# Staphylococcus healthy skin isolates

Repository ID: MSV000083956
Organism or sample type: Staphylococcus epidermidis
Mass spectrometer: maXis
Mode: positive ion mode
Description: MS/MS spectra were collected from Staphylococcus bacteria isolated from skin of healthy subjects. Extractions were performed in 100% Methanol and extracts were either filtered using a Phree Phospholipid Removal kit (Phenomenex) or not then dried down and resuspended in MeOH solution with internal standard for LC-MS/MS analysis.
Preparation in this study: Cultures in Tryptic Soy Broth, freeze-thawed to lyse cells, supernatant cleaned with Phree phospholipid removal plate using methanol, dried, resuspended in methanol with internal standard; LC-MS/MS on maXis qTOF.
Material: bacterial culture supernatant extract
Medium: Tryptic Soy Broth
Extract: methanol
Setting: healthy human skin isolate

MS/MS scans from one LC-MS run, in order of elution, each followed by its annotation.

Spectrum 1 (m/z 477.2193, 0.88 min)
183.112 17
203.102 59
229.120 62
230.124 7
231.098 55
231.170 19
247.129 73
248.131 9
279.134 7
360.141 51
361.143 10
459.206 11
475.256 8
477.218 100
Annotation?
Ion C19H33N4O10+, likely [M+H]+ of C19H32N4O10; structure open. Class: Polypeptides.
Assigned peaks: m/z 477.218 C19H33N4O10+ (precursor) | m/z 459.206 C19H31N4O9+ (loss of H2O) | m/z 360.141 C14H22N3O8+ | m/z 279.134 C14H19N2O4+ | m/z 247.129 C10H19N2O5+ | m/z 231.170 C11H23N2O3+ | m/z 231.098 C9H15N2O5+ | m/z 203.102 C8H15N2O4+ | m/z 183.112 C9H15N2O2+
Chance of each structure for C19H32N4O10 [M+H]+: 0.13 CC(C)C(NC(=O)C(CCC(=O)O)NC(=O)C(CCC(=O)O)NC(=O)C(N)C(C)O)C(=O)O (in silico) | 0.87 something else

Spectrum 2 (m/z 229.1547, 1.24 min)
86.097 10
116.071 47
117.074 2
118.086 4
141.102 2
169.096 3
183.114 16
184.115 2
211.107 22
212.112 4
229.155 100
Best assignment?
Ion C11H21N2O3+, likely [M+H]+ of C11H20N2O3; structure open. Class: Carboxylic acids and derivatives.
Assigned peaks: m/z 229.155 C11H21N2O3+ (precursor) | m/z 183.114 C9H15N2O2+ (loss of C2H6O) | m/z 169.096 C8H13N2O2+ (loss of C3H8O) | m/z 141.102 C7H13N2O+ (loss of C4H8O2) | m/z 118.086 C5H12NO2+ | m/z 116.071 C5H10NO2+ | m/z 86.097 C5H12N+

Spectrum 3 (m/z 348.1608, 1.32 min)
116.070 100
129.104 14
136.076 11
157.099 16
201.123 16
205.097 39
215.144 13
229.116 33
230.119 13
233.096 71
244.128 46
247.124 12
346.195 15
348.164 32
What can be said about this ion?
Ion C14H26N3O5S+, likely [M+H]+ of C14H25N3O5S; structure open. Class: Carboxylic acids and derivatives.
Assigned peaks: m/z 244.128 C10H18N3O4+ | m/z 233.096 C9H17N2O3S+ | m/z 229.116 C10H17N2O4+ | m/z 205.097 C11H13N2O2+ | m/z 201.123 C9H17N2O3+ | m/z 157.099 C7H13N2O2+ | m/z 136.076 C8H10NO+ | m/z 129.104 C6H13N2O+ | m/z 116.070 C5H10NO2+
Chance of each structure for C14H25N3O5S [M+H]+: 0.43 Thr-Met-Pro, CSCCC(NC(=O)C(N)C(C)O)C(=O)N1CCCC1C(=O)O | 0.57 something else

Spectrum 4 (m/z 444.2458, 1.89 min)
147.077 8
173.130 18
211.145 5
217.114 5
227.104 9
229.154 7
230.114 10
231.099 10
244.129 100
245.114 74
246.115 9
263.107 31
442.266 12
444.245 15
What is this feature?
Ion C19H34N5O7+, likely [M+H]+ of C19H33N5O7; structure open.
Assigned peaks: m/z 444.245 C19H34N5O7+ (precursor) | m/z 245.114 C10H17N2O5+ | m/z 244.129 C10H18N3O4+ | m/z 230.114 C9H16N3O4+ | m/z 229.154 C11H21N2O3+ | m/z 227.104 C10H15N2O4+ | m/z 211.145 C11H19N2O2+ | m/z 173.130 C8H17N2O2+ | m/z 147.077 C5H11N2O3+

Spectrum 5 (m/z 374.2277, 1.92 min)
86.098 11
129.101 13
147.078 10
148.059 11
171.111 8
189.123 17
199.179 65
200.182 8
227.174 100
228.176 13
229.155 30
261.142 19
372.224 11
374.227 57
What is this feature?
Ion C17H32N3O6+, likely [M+H]+ of C17H31N3O6; structure open.
Assigned peaks: m/z 261.142 C11H21N2O5+ | m/z 229.155 C11H21N2O3+ | m/z 227.174 C12H23N2O2+ | m/z 199.179 C11H23N2O+ | m/z 189.123 C8H17N2O3+ | m/z 171.111 C8H15N2O2+ | m/z 148.059 C5H10NO4+ | m/z 129.101 C6H13N2O+ | m/z 86.098 C5H12N+
Chance of each structure for C17H31N3O6 [M+H]+: 0.05 Ile-Ile-Glu, CCC(C)C(N)C(=O)NC(C(=O)NC(CCC(=O)O)C(=O)O)C(C)CC | 0.04 Leu-Ile-Glu, CCC(C)C(NC(=O)C(N)CC(C)C)C(=O)NC(CCC(=O)O)C(=O)O | 0.03 Leu-Leu-Glu, CC(C)CC(N)C(=O)NC(CC(C)C)C(=O)NC(CCC(=O)O)C(=O)O | 0.88 something else

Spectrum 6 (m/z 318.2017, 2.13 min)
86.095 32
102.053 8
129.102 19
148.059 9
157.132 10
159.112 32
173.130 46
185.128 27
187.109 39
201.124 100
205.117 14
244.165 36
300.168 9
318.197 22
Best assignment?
Ion C14H28N3O5+, likely [M+H]+ of C14H27N3O5; structure open.
Assigned peaks: m/z 244.165 C11H22N3O3+ (loss of C3H6O2) | m/z 205.117 C8H17N2O4+ | m/z 201.124 C9H17N2O3+ | m/z 187.109 C8H15N2O3+ | m/z 185.128 C9H17N2O2+ | m/z 173.130 C8H17N2O2+ | m/z 159.112 C7H15N2O2+ | m/z 157.132 C8H17N2O+ | m/z 148.059 C5H10NO4+ | m/z 129.102 C6H13N2O+ | m/z 86.095 C5H12N+

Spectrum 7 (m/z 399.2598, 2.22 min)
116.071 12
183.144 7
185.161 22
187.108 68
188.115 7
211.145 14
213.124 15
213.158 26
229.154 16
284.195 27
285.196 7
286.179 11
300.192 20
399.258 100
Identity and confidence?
Ion C19H35N4O5+, likely [M+H]+ of C19H34N4O5; structure open. Class: Polypeptides.
Assigned peaks: m/z 300.192 C14H26N3O4+ (loss of C5H9NO) | m/z 284.195 C14H26N3O3+ | m/z 229.154 C11H21N2O3+ | m/z 213.158 C11H21N2O2+ | m/z 213.124 C10H17N2O3+ | m/z 211.145 C11H19N2O2+ | m/z 187.108 C8H15N2O3+ | m/z 116.071 C5H10NO2+

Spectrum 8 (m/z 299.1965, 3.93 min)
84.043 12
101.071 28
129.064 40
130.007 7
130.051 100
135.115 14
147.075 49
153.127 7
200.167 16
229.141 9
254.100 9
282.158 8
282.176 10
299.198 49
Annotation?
Ion C15H27N2O4+, likely [M+H]+ of C15H26N2O4; structure open. Class: Carboxylic acids and derivatives.
Assigned peaks: m/z 299.198 C15H27N2O4+ (precursor) | m/z 229.141 C12H21O4+ (loss of C3H6N2) | m/z 153.127 C10H17O+ | m/z 147.075 C5H11N2O3+ | m/z 135.115 C10H15+ | m/z 130.051 C5H8NO3+ | m/z 129.064 C5H9N2O2+ | m/z 101.071 C4H9N2O+ | m/z 84.043 C4H6NO+
